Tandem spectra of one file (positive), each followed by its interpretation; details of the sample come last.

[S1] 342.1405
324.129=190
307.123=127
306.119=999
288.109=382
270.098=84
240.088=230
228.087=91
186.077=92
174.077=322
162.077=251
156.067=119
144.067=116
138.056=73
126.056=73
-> Ion C12H24NO10+, likely [M+H]+ of C12H23NO10; structure open. (p = 0.97). Retention time: 0.2 min.
Fragment ions: 324.129 C12H22NO9+ loss of H2O | 306.119 C12H20NO8+ loss of 2 H2O | 288.109 C12H18NO7+ loss of 3 H2O | 270.098 C12H16NO6+ loss of H8O4 | 240.088 C11H14NO5+ | 228.087 C10H14NO5+ | 186.077 C8H12NO4+ | 174.077 C7H12NO4+ | 162.077 C6H12NO4+ | 156.067 C7H10NO3+ | 144.067 C6H10NO3+ | 138.056 C7H8NO2+ | 126.056 C6H8NO2+

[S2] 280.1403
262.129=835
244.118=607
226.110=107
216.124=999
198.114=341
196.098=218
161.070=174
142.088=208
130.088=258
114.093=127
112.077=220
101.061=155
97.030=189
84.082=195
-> Ion C11H22NO7+, likely [M+H]+ of C11H21NO7; structure open. (p = 1.00). Retention time: 0.3 min.
Fragment ions: 262.129 C11H20NO6+ loss of H2O | 244.118 C11H18NO5+ loss of 2 H2O | 226.110 C11H16NO4+ loss of 3 H2O | 216.124 C10H18NO4+ loss of CH2O2 + H2O | 198.114 C10H16NO3+ loss of CH6O4 | 196.098 C10H14NO3+ loss of CH8O4 | 142.088 C7H12NO2+ | 130.088 C6H12NO2+ | 114.093 C6H12NO+ | 112.077 C6H10NO+ | 101.061 C5H9O2+ | 97.030 C5H5O2+ | 84.082 C5H10N+
Candidates for C11H21NO7 [M+H]+, with the chance of each: 10% N-(1-deoxy-fructopyranos-1-yl)-valine betaine, CC(C)C(NCC1(O)OCC(O)C(O)C1O)C(=O)O | 9% N-(1-Deoxy-1-fructosyl)valine, CC(C)C(NCC1(O)OC(CO)C(O)C1O)C(=O)O | 4% CC(C)C(NCC(=O)C(O)C(O)C(O)CO)C(=O)O | 77% other

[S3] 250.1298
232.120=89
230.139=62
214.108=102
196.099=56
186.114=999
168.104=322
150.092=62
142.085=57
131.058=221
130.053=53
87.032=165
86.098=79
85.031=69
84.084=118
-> Ion C10H20NO6+, likely [M+H]+ of C10H19NO6; structure open. Likely class: Carboxylic acids and derivatives. (p = 0.95). Retention time: 0.3 min.
Fragment ions: 232.120 C10H18NO5+ loss of H2O | 214.108 C10H16NO4+ loss of 2 H2O | 196.099 C10H14NO3+ loss of 3 H2O | 186.114 C9H16NO3+ loss of CH2O2 + H2O | 168.104 C9H14NO2+ loss of CH6O4 | 150.092 C9H12NO+ | 86.098 C5H12N+ | 85.031 C4H5O2+
Candidates for C10H19NO6 [M+H]+, with the chance of each: 30% CC(C)C(NCC(=O)C(O)C(O)CO)C(=O)O | 8% O=C(O)CCCCNCC1(O)OCC(O)C1O | 62% other

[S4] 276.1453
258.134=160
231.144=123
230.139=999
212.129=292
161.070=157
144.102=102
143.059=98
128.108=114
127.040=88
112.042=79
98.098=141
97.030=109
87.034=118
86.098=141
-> Composition C12H22NO6+; not identified further. (p = 1.00). Retention time: 0.3 min.
Fragment ions: 258.134 C12H20NO5+ loss of H2O | 230.139 C11H20NO4+ loss of CH2O2 | 212.129 C11H18NO3+ loss of CH2O2 + H2O | 144.102 C7H14NO2+ | 128.108 C7H14NO+ | 127.040 C6H7O3+ | 112.042 C5H6NO2+ | 98.098 C6H12N+ | 97.030 C5H5O2+ | 86.098 C5H12N+
Candidates for C12H23NO7 [M+H-H2O]+, with the chance of each: 18% CC(C)CC(NCC(=O)C(O)C(O)C(O)CO)C(=O)O | 16% CC(C)CC(NC(C=O)C(O)C(O)C(O)CO)C(=O)O | 66% other

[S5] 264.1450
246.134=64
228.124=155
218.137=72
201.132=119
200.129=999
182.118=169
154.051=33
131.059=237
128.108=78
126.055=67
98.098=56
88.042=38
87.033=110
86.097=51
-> Ion C11H22NO6+, likely [M+H]+ of C11H21NO6; structure open. Likely class: Carboxylic acids and derivatives. (p = 0.99). Retention time: 0.4 min.
Fragment ions: 246.134 C11H20NO5+ loss of H2O | 228.124 C11H18NO4+ loss of 2 H2O | 200.129 C10H18NO3+ loss of CH2O2 + H2O | 182.118 C10H16NO2+ loss of CH6O4 | 128.108 C7H14NO+ | 126.055 C6H8NO2+ | 98.098 C6H12N+ | 86.097 C5H12N+
Candidates for C11H21NO6 [M+H]+, with the chance of each: 19% CC(C)CC(NCC(=O)C(O)C(O)CO)C(=O)O | 16% CC(C)CC(NCC1(O)OCC(O)C1O)C(=O)O (in silico) | 65% other

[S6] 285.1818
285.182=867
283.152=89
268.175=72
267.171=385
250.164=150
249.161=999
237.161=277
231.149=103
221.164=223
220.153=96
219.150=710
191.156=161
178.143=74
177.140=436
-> Ion C14H25N2O4+, likely [M+H]+ of C14H24N2O4; structure open. (p = 0.92). Retention time: 2.4 min.
Fragment ions: 285.182 precursor | 267.171 C14H23N2O3+ loss of H2O | 249.161 C14H21N2O2+ loss of 2 H2O | 237.161 C13H21N2O2+ loss of CH4O2 | 231.149 C14H19N2O+ loss of 3 H2O | 221.164 C13H21N2O+ loss of CH2O2 + H2O | 219.150 C13H19N2O+ loss of CH6O3 | 191.156 C12H19N2+ loss of C2H6O4 | 177.140 C11H17N2+
Candidates for C14H24N2O4 [M+H]+, with the chance of each: 16% CC(C)(C)CCc1cn2c(n1)C(O)C(O)C(O)C2CO | 3% CCCCCCc1cnc(C(O)C(O)C(O)CO)cn1 (in silico) | 81% other

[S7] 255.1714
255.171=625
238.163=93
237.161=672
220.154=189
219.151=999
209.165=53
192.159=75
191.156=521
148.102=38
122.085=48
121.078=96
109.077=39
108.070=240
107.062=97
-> Composition C13H23N2O3+; not identified further. (p = 0.98). Retention time: 2.5 min.
Fragment ions: 255.171 precursor | 237.161 C13H21N2O2+ loss of H2O | 219.151 C13H19N2O+ loss of 2 H2O | 209.165 C12H21N2O+ loss of CH2O2 | 191.156 C12H19N2+ loss of CH2O2 + H2O | 121.078 C7H9N2+ | 107.062 C6H7N2+
Candidates for C13H22N2O3 [M+H]+, with the chance of each: 11% O=C(O)CCCCCCCCC(O)c1cnc[nH]1 (in silico) | 89% other

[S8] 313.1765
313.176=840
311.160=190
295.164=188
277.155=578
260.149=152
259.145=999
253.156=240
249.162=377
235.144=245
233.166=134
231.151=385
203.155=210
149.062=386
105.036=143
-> Composition C15H25N2O5+; not identified further. (p = 0.95). Retention time: 2.6 min.
Fragment ions: 313.176 precursor | 295.164 C15H23N2O4+ loss of H2O | 277.155 C15H21N2O3+ loss of 2 H2O | 259.145 C15H19N2O2+ loss of 3 H2O | 253.156 C13H21N2O3+ loss of C2H4O2 | 249.162 C14H21N2O2+ loss of CH2O2 + H2O | 235.144 C13H19N2O2+ loss of C2H6O3 | 233.166 C14H21N2O+ loss of CH4O4 | 231.151 C14H19N2O+ loss of CH6O4 | 203.155 C13H19N2+ | 149.062 C9H9O2+ | 105.036 C7H5O+

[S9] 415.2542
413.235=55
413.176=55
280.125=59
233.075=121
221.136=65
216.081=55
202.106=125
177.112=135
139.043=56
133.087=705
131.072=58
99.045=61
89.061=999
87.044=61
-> [M+H]+ of C18H38O10: Nonaethylene glycol, OCCOCCOCCOCCOCCOCCOCCOCCOCCO. Likely class: Organooxygen compounds. (p = 0.93). Retention time: 3.0 min.
Fragment ions: 221.136 C17H17+ | 177.112 C8H17O4+ | 133.087 C6H13O3+ | 131.072 C6H11O3+ | 99.045 C5H7O2+ | 89.061 C4H9O2+ | 87.044 C4H7O2+
Candidates for C18H38O10 [M+H]+, with the chance of each: 93% Nonaethylene glycol, OCCOCCOCCOCCOCCOCCOCCOCCOCCO | 7% other

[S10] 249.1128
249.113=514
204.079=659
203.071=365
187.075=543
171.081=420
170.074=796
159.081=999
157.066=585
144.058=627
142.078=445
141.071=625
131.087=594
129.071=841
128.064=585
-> Composition C14H17O4+; not identified further. (p = 1.00). Retention time: 3.2 min.
Fragment ions: 249.113 precursor | 203.071 C12H11O3+ loss of C2H6O | 187.075 C12H11O2+ loss of C2H6O2 | 171.081 C12H11O+ loss of C2H6O3 | 159.081 C11H11O+ loss of C3H6O3 | 157.066 C11H9O+ loss of C3H8O3 | 141.071 C11H9+ | 131.087 C10H11+ | 129.071 C10H9+

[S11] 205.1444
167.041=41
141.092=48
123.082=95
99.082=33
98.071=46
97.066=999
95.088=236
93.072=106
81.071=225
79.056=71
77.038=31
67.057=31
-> Ion C10H21O4+, likely [M+H]+ of C10H20O4; structure open. (p = 0.94). Retention time: 3.2 min.
Fragment ions: 141.092 C8H13O2+ loss of C2H8O2 | 123.082 C8H11O+ loss of C2H10O3 | 97.066 C6H9O+ | 95.088 C7H11+ | 93.072 C7H9+ | 81.071 C6H9+ | 79.056 C6H7+

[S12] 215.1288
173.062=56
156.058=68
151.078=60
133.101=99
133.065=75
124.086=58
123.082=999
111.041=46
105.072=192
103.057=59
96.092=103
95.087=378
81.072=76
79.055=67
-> Ion C11H19O4+, likely [M+H]+ of C11H18O4; structure open. (p = 0.96). Retention time: 3.5 min.
Fragment ions: 133.101 C10H13+ loss of CH6O4 | 133.065 C9H9O+ loss of C2H10O3 | 123.082 C8H11O+ loss of C3H8O3 | 105.072 C8H9+ | 103.057 C8H7+ | 95.087 C7H11+ | 81.072 C6H9+ | 79.055 C6H7+

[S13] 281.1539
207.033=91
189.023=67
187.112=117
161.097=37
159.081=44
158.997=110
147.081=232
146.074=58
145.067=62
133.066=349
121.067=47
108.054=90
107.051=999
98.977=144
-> Composition C19H21O2+; not identified further. (p = 0.99). Retention time: 3.6 min.
Fragment ions: 187.112 C13H15O+ loss of C6H6O | 159.081 C11H11O+ | 147.081 C10H11O+ | 145.067 C10H9O+ | 133.066 C9H9O+ | 121.067 C8H9O+ | 107.051 C7H7O+
Candidates, with the chance of each: 7% 4-[7-(4-hydroxyphenyl)hepta-1,6-dienyl]phenol, Oc1ccc(C=CCCCC=Cc2ccc(O)cc2)cc1 as [M+H]+ | 5% 1,7-bis(4-hydroxyphenyl)-(6E)-6-hepten-3-ol, Oc1ccc(C=CCCC(O)CCc2ccc(O)cc2)cc1 as [M+H-H2O]+ | 88% other

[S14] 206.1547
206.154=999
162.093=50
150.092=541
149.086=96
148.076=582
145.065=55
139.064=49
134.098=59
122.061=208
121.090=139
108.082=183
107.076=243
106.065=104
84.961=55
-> Ion C13H20NO+, likely [M+H]+ of C13H19NO; structure open. (p = 0.91). Retention time: 3.9 min.
Fragment ions: 206.154 precursor | 162.093 C10H12NO+ loss of C3H8 | 150.092 C9H12NO+ loss of C4H8 | 148.076 C9H10NO+ loss of C4H10 | 134.098 C9H12N+ loss of C4H8O | 122.061 C7H8NO+ loss of C6H12 | 108.082 C7H10N+ loss of C6H10O | 106.065 C7H8N+

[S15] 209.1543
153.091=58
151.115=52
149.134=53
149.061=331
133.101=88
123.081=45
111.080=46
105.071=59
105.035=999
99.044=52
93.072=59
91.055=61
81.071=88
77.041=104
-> Composition C13H21O2+; not identified further. (p = 0.99). Retention time: 4.0 min.
Fragment ions: 153.091 C9H13O2+ loss of C4H8 | 149.134 C11H17+ loss of C2H4O2 | 133.101 C10H13+ loss of C3H8O2 | 123.081 C8H11O+ loss of C5H10O | 111.080 C7H11O+ loss of C6H10O | 105.071 C8H9+ | 105.035 C7H5O+ | 99.044 C5H7O2+ | 93.072 C7H9+ | 91.055 C7H7+ | 81.071 C6H9+ | 77.041 C6H5+

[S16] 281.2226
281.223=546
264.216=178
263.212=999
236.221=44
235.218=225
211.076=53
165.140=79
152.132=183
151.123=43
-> Ion C16H29N2O2+, likely [M+H]+ of C16H28N2O2; structure open. (p = 0.98). Retention time: 4.1 min.
Fragment ions: 281.223 precursor | 263.212 C16H27N2O+ loss of H2O | 235.218 C15H27N2+ loss of CH2O2 | 165.140 C10H17N2+ | 151.123 C9H15N2+

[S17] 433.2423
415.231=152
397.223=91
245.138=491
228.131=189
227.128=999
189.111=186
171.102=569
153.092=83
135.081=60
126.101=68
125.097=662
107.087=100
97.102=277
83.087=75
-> Tentative composition C21H37O9+. Retention time: 4.8 min.
Fragment ions: 415.231 C21H35O8+ loss of H2O | 397.223 C21H33O7+ loss of 2 H2O | 245.138 C12H21O5+ | 227.128 C12H19O4+ | 189.111 C9H17O4+ | 171.102 C9H15O3+ | 153.092 C9H13O2+ | 135.081 C9H11O+ | 125.097 C8H13O+ | 107.087 C8H11+ | 97.102 C7H13+ | 83.087 C6H11+

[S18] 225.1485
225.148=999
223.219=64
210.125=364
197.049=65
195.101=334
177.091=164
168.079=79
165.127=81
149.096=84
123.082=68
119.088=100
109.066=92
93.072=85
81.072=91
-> Ion C13H21O3+, likely [M+H]+ of C13H20O3; structure open. (p = 0.93). Retention time: 5.0 min.
Fragment ions: 225.148 precursor | 195.101 C11H15O3+ loss of C2H6 | 177.091 C11H13O2+ loss of C2H8O | 165.127 C11H17O+ loss of C2H4O2 | 149.096 C10H13O+ loss of C3H8O2 | 123.082 C8H11O+ | 109.066 C7H9O+ | 93.072 C7H9+ | 81.072 C6H9+

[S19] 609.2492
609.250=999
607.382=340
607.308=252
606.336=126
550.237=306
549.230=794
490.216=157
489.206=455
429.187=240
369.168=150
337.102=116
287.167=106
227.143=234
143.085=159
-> Ion C28H42NaO13+, likely [M+Na]+ of C28H42O13; structure open. (p = 0.92). Retention time: 5.3 min.
Fragment ions: 609.250 precursor | 549.230 C26H38NaO11+ loss of C2H4O2 | 429.187 C22H30NaO7+ | 369.168 C20H26NaO5+ | 337.102 C9H21O13+

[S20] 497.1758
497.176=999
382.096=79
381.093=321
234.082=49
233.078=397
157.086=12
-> Ion C25H30NaO9+, likely [M+Na]+ of C25H30O9; structure open. Likely class: Benzene and substituted derivatives. (p = 0.92). Retention time: 5.6 min.
Fragment ions: 497.176 precursor | 381.093 C19H18NaO7+ | 233.078 C11H14NaO4+

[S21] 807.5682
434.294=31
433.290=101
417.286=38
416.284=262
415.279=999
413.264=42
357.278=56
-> Composition C48H80NaO8+; not identified further. Likely class: Steroids and steroid derivatives. (p = 1.00). Retention time: 5.9 min.
Fragment ions: 415.279 C24H40NaO4+ | 413.264 C24H38NaO4+

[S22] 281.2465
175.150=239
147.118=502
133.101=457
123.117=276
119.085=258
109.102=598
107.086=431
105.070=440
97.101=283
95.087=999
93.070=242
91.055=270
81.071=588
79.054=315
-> Composition C18H33O2+; not identified further. Likely class: Fatty Acyls. (p = 1.00). Retention time: 6.0 min.
Fragment ions: 147.118 C11H15+ | 133.101 C10H13+ | 123.117 C9H15+ | 119.085 C9H11+ | 109.102 C8H13+ | 107.086 C8H11+ | 105.070 C8H9+ | 97.101 C7H13+ | 95.087 C7H11+ | 93.070 C7H9+ | 91.055 C7H7+ | 81.071 C6H9+ | 79.054 C6H7+

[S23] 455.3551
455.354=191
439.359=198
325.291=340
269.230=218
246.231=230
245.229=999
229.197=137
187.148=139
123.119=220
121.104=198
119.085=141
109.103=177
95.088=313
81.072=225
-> Composition C30H47O3+; not identified further. (p = 0.94). Retention time: 7.8 min.
Fragment ions: 455.354 precursor | 325.291 C24H37+ | 269.230 C20H29+ | 245.229 C18H29+ | 229.197 C17H25+ | 187.148 C14H19+ | 123.119 C9H15+ | 119.085 C9H11+ | 109.103 C8H13+ | 95.088 C7H11+ | 81.072 C6H9+

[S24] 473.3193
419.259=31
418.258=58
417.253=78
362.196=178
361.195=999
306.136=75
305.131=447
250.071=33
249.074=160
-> Ion C29H46O3P+, likely [M+H]+ of C29H45O3P; structure open. Likely class: Benzene and substituted derivatives. (p = 0.94). Retention time: 9.2 min.
Fragment ions: 417.253 C25H38O3P+ loss of C4H8 | 361.195 C21H30O3P+ | 305.131 C17H22O3P+
Candidates for C29H45O3P [M+H]+, with the chance of each: 25% CC(C)(C)c1ccc(OP(C)(=O)Oc2ccc(C(C)(C)C)cc2C(C)(C)C)c(C(C)(C)C)c1 | 14% bis(2,4-ditert-butylphenyl) methyl phosphite, COP(Oc1ccc(C(C)(C)C)cc1C(C)(C)C)Oc1ccc(C(C)(C)C)cc1C(C)(C)C | 11% Cc1cc(C(C)(C)C)c(OP(O)Oc2ccc(C(C)(C)C)cc2C(C)(C)C)c(C(C)(C)C)c1 | 50% other

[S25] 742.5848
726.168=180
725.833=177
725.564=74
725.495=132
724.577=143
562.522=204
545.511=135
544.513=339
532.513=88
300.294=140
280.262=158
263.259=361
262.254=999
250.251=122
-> Ion C42H80NO9+, likely [M+H]+ of C42H79NO9; structure open. Likely class: Sphingolipids. (p = 0.97). Retention time: 9.9 min.
Fragment ions: 725.564 C42H77O9+ loss of NH3 | 724.577 C42H78NO8+ loss of H2O | 562.522 C36H68NO3+ | 544.513 C36H66NO2+ | 532.513 C35H66NO2+ | 300.294 C18H38NO2+ | 280.262 C18H34NO+ | 262.254 C18H32N+

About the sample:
Source: Homo sapiens
MS platform: maXis
Sample: method: C18 RP-UHPLC, positive, Bruker maXis Impact; clinical group: pregnant; treatment: before probiotic supplement; material: rectal swab
Project: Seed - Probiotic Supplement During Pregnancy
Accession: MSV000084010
